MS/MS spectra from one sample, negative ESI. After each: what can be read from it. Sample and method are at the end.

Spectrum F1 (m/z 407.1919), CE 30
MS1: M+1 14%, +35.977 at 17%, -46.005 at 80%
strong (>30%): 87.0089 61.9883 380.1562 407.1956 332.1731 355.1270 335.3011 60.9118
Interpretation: Not annotated. It comes off at 29.6 min.

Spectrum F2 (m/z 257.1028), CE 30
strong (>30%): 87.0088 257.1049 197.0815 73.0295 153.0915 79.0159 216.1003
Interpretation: Main product ions: 197.0815 C10H13O4-, 87.0088 C3H3O3-, 73.0295 C3H5O2-. Composition C12H17O6-; not identified further. Estimated probability 0.93. It comes off at 29.7 min.

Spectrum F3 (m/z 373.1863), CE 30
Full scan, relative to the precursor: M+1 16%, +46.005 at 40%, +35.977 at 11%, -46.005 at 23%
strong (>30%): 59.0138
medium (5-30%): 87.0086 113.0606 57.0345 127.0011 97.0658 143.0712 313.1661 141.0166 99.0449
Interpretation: Fragment formulas: 87.0086 C3H3O3-, 59.0138 C2H3O2-. Composition C18H29O8-; not identified further. Estimated probability 1.00. It comes off at 29.7 min.

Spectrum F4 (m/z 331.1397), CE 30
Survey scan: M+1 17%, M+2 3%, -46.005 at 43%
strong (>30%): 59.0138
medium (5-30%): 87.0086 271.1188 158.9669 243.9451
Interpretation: Fragment formulas: 87.0086 C3H3O3-, 59.0138 C2H3O2-. Composition C15H23O8-; not identified further. Estimated probability 0.99. It comes off at 29.6 min.

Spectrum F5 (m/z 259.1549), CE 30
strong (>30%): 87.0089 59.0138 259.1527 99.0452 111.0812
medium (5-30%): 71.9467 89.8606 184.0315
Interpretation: Assigned ions: 99.0452 C5H7O2-, 87.0089 C3H3O3-, 59.0138 C2H3O2-. Composition C13H23O5-; not identified further. Estimated probability 0.99. It comes off at 29.6 min.

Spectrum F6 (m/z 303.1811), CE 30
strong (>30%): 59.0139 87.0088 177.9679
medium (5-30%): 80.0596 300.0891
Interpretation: Composition C15H27O6-; not identified further. Estimated probability 0.90. It comes off at 29.6 min.

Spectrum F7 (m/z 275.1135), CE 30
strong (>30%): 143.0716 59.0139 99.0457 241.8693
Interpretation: Main product ions: 143.0716 C7H11O3-, 59.0139 C2H3O2-. Composition C12H19O7-; not identified further. Estimated probability 0.90. It comes off at 29.6 min.

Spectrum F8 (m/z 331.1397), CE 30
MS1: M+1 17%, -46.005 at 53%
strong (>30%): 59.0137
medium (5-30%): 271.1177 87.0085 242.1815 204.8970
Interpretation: Peaks explained: 271.1177 C13H19O6-, 87.0085 C3H3O3-, 59.0137 C2H3O2-. Composition C15H23O8-; not identified further. Estimated probability 0.99. It comes off at 29.6 min.

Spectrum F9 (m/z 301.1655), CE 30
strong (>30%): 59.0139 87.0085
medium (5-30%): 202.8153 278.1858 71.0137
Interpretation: Fragments: 87.0085 C3H3O3-, 59.0139 C2H3O2-. Composition C15H25O6-; not identified further. Estimated probability 0.97. It comes off at 29.6 min.

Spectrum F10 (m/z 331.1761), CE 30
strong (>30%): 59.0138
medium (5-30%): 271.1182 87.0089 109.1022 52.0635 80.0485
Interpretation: Assigned ions: 271.1182 C13H19O6-, 109.1022 C8H13-, 87.0089 C3H3O3-, 59.0138 C2H3O2-. Composition C16H27O7-; not identified further. Estimated probability 0.98. It comes off at 29.6 min.

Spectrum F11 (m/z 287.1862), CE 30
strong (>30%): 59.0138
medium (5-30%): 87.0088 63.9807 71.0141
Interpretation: Peaks explained: 87.0088 C3H3O3-, 59.0138 C2H3O2-. Composition C15H27O5-; not identified further. Estimated probability 0.99. It comes off at 29.7 min.

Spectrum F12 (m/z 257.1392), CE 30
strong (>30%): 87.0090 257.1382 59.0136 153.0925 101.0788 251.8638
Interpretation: Composition C13H21O5-; not identified further. Estimated probability 0.95. It comes off at 29.6 min.

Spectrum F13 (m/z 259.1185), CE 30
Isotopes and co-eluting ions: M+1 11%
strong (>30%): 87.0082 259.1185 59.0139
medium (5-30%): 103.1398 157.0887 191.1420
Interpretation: Fragment formulas: 87.0082 C3H3O3-, 59.0139 C2H3O2-. Composition C12H19O6-; not identified further. Estimated probability 0.95. It comes off at 29.6 min.

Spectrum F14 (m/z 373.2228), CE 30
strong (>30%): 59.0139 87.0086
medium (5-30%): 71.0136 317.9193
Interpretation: Peaks explained: 87.0086 C3H3O3-, 71.0136 C3H3O2-, 59.0139 C2H3O2-. Composition C19H33O7-; not identified further. Estimated probability 0.99. It comes off at 29.6 min.

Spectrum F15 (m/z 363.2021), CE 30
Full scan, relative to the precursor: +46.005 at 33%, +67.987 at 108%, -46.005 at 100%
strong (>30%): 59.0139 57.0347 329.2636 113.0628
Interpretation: Composition C17H31O8-; not identified further. Estimated probability 0.91. It comes off at 29.6 min.

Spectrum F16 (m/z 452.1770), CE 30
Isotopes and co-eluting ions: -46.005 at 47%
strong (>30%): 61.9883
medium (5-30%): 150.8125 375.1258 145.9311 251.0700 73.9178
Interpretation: Unassigned. It comes off at 29.7 min.

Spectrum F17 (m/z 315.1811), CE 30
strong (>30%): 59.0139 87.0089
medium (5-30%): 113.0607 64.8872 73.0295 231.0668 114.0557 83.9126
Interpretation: Fragment formulas: 87.0089 C3H3O3-, 59.0139 C2H3O2-. Composition C16H27O6-; not identified further. Estimated probability 0.99. It comes off at 29.7 min.

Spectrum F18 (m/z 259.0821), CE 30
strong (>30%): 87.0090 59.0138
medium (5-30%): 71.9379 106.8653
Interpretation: Assigned ions: 87.0090 C3H3O3-, 59.0138 C2H3O2-. Composition C11H15O7-; not identified further. Estimated probability 0.97. It comes off at 29.6 min.
Chance of each structure for C11H16O7 [M-H]-: 0.09 CC(=O)C1(O)OC(C)C(O)(C(C)=O)C1(O)C(C)=O; 0.06 CC(=O)OC1C(C)OC(O)(C(C)=O)C1(O)C(C)=O; 0.85 other

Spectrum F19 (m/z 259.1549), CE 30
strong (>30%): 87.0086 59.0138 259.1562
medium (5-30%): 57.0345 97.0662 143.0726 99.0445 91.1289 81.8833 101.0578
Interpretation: Assigned ions: 97.0662 C6H9O-, 87.0086 C3H3O3-, 59.0138 C2H3O2-, 57.0345 C3H5O-. Composition C13H23O5-; not identified further. Estimated probability 1.00. It comes off at 29.7 min.

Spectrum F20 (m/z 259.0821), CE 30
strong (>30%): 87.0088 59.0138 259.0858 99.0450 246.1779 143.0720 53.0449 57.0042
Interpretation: Composition C11H15O7-; not identified further. Estimated probability 0.98. It comes off at 29.7 min.

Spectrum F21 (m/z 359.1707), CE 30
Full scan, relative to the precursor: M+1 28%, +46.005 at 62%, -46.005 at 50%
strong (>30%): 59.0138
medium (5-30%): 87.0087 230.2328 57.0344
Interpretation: Assigned ions: 87.0087 C3H3O3-, 59.0138 C2H3O2-. Composition C17H27O8-; not identified further. Estimated probability 0.99. It comes off at 29.7 min.

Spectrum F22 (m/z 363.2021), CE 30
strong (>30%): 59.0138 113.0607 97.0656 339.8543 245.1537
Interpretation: Fragment formulas: 245.1537 C16H21O2-, 113.0607 C6H9O2-, 97.0656 C6H9O-, 59.0138 C2H3O2-. Composition C17H31O8-; not identified further. Estimated probability 0.96. It comes off at 29.7 min.

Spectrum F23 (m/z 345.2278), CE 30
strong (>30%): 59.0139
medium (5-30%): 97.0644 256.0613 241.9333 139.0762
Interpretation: Peaks explained: 139.0762 C8H11O2-, 59.0139 C2H3O2-. Composition C18H33O6-; not identified further. Estimated probability 0.97. It comes off at 29.7 min.

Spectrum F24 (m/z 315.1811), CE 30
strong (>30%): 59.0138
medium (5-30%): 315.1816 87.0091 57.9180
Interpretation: Peaks explained: 87.0091 C3H3O3-, 59.0138 C2H3O2-. Composition C16H27O6-; not identified further. Estimated probability 0.91. It comes off at 29.6 min.

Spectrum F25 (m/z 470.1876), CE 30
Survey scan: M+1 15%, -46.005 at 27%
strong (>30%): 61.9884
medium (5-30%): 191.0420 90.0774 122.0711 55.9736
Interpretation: Unknown. It comes off at 29.7 min.

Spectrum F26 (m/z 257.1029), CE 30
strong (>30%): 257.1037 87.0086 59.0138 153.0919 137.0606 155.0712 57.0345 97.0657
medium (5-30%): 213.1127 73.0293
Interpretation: Assigned ions: 153.0919 C9H13O2-, 87.0086 C3H3O3-, 59.0138 C2H3O2-. Composition C12H17O6-; not identified further. Estimated probability 0.99. It comes off at 29.6 min.

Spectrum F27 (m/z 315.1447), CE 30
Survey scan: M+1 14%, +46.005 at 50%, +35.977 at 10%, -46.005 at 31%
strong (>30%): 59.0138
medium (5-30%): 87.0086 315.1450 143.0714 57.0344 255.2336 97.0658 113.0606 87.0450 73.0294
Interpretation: Assigned ions: 87.0086 C3H3O3-, 59.0138 C2H3O2-. Tentative composition C15H23O7-. Estimated probability 0.69. It comes off at 29.6 min.

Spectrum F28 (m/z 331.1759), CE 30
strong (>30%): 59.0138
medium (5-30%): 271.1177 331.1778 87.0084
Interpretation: Main product ions: 271.1177 C13H19O6-, 87.0084 C3H3O3-, 59.0138 C2H3O2-. Composition C16H27O7-; not identified further. Estimated probability 0.98. It comes off at 29.7 min.

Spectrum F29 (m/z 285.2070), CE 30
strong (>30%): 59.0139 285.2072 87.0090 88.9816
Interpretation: Peaks explained: 87.0090 C3H3O3-, 59.0139 C2H3O2-. Composition C16H29O4-; not identified further. Estimated probability 0.97. It comes off at 29.7 min.

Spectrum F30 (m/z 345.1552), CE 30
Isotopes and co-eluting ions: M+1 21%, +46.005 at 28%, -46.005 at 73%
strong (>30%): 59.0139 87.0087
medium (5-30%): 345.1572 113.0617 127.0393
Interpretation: Composition C16H25O8-; not identified further. Estimated probability 0.97. It comes off at 29.6 min.

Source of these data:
Sample origin: Caenorhabditis elegans
MS platform: Thermo Orbitrap ID-X Tribrid
This injection: medium: NGM plates with OP50, 51 mM NaCl; method: negative mode lipidomics, C18; time: day 1 adult; material: whole worms (day 1 adults); genotype: osm-8(dr170) ptr-23(dr180) double mutant; sample source: C.Elegans tissue
Title: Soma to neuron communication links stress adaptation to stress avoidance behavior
